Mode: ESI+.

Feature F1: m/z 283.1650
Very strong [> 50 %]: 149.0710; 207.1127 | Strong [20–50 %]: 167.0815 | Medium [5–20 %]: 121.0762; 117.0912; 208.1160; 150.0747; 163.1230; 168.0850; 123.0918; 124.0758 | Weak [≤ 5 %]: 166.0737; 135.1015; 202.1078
C14H23N2O4+; most likely C14H22N2O4 as [M+H]+. No structure assigned. Confidence 0.99. RT 133 s.
Peak assignments: m/z 117.0912 C6H13O2+ | m/z 121.0762 C7H9N2+ | m/z 123.0918 C7H11N2+ | m/z 124.0758 C7H10NO+ | m/z 135.1015 C6H15O3+ | m/z 149.0710 C8H9N2O+ | m/z 163.1230 C10H15N2+ | m/z 167.0815 C8H11N2O2+ | m/z 207.1127 C11H15N2O2+ (C3H8O2 lost)

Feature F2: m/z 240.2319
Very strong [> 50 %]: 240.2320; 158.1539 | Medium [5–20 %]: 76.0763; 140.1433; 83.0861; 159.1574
C15H30NO+; most likely C15H29NO as [M+H]+. No structure assigned. Class: Organonitrogen compounds. Confidence 0.96. RT 135 s.
Peak assignments: m/z 76.0763 C3H10NO+ | m/z 83.0861 C6H11+ | m/z 140.1433 C9H18N+ | m/z 158.1539 C9H20NO+ (C6H10 lost) | m/z 240.2320 C15H30NO+ (precursor)
Chance of each structure for C15H29NO [M+H]+: 7% N-(2-cyclohexyloxypropyl)cyclohexanamine, CC(CNC1CCCCC1)OC1CCCCC1 | 6% 1-(dicyclohexylamino)propan-2-ol, CC(O)CN(C1CCCCC1)C1CCCCC1 | 6% N-(2-cyclohexyloxyethyl)-N-methylcyclohexanamine, CN(CCOC1CCCCC1)C1CCCCC1 | 81% something else

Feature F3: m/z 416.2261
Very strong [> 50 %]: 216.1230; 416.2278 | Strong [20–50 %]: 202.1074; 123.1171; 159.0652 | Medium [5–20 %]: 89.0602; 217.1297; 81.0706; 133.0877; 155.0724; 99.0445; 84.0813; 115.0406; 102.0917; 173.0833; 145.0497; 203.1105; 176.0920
C20H34NO8+; most likely C20H33NO8 as [M+H]+. No structure assigned. Confidence 0.95. RT 135 s.
Peak assignments: m/z 81.0706 C6H9+ | m/z 84.0813 C5H10N+ | m/z 89.0602 C4H9O2+ | m/z 99.0445 C5H7O2+ | m/z 102.0917 C5H12NO+ | m/z 115.0406 C5H7O3+ | m/z 123.1171 C9H15+ | m/z 145.0497 C6H9O4+ | m/z 159.0652 C7H11O4+ | m/z 176.0920 C7H14NO4+ | m/z 202.1074 C9H16NO4+ | m/z 216.1230 C10H18NO4+ | m/z 416.2278 C20H34NO8+ (precursor)

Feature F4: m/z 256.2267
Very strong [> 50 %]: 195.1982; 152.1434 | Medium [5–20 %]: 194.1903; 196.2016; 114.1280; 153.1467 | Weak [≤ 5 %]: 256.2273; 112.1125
Ion formula C15H30NO2+; adduct and structure open. Confidence 0.99. RT 136 s.
Peak assignments: m/z 114.1280 C7H16N+ | m/z 152.1434 C10H18N+ | m/z 194.1903 C13H24N+ (C2H6O2 lost) | m/z 256.2273 C15H30NO2+ (precursor)

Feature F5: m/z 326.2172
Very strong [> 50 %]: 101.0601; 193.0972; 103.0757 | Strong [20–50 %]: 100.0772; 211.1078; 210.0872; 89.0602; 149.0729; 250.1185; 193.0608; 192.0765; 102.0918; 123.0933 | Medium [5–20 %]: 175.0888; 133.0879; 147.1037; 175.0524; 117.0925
Ion formula C14H32NO7+; adduct and structure open. Confidence 0.94. RT 139 s.
Peak assignments: m/z 89.0602 C4H9O2+ | m/z 101.0601 C5H9O2+ | m/z 103.0757 C5H11O2+ | m/z 117.0925 C6H13O2+ | m/z 147.1037 C7H15O3+

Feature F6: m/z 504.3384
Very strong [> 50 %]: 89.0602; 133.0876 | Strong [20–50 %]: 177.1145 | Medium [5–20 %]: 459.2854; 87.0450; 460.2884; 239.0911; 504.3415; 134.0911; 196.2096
Ion formula C22H50NO11+; adduct and structure open. Class: Organooxygen compounds. Confidence 0.97. RT 142 s.
Peak assignments: m/z 87.0450 C4H7O2+ | m/z 89.0602 C4H9O2+ | m/z 239.0911 C12H15O5+ | m/z 459.2854 C20H43O11+ (C2H7N lost) | m/z 504.3415 C22H50NO11+ (precursor)

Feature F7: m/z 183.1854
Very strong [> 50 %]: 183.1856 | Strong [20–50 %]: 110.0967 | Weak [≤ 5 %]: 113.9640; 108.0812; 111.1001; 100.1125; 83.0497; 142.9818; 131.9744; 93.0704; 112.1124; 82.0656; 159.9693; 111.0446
C11H23N2+; most likely C11H22N2 as [M+H]+. No structure assigned. Confidence 0.95. RT 143 s.
Peak assignments: m/z 82.0656 C5H8N+ | m/z 93.0704 C7H9+ (C4H14N2 lost) | m/z 100.1125 C6H14N+ (C5H9N lost) | m/z 110.0967 C7H12N+ (C4H11N lost) | m/z 112.1124 C7H14N+ (C4H9N lost) | m/z 183.1856 C11H23N2+ (precursor)

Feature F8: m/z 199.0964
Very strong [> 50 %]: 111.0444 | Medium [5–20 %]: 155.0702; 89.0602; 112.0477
Ion formula C10H15O4+; adduct and structure open. Confidence 1.00. RT 145 s.
Peak assignments: m/z 89.0602 C4H9O2+ | m/z 111.0444 C6H7O2+ (C4H8O2 lost)

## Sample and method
Source: Homo sapiens
Instrument: Q Exactive
Study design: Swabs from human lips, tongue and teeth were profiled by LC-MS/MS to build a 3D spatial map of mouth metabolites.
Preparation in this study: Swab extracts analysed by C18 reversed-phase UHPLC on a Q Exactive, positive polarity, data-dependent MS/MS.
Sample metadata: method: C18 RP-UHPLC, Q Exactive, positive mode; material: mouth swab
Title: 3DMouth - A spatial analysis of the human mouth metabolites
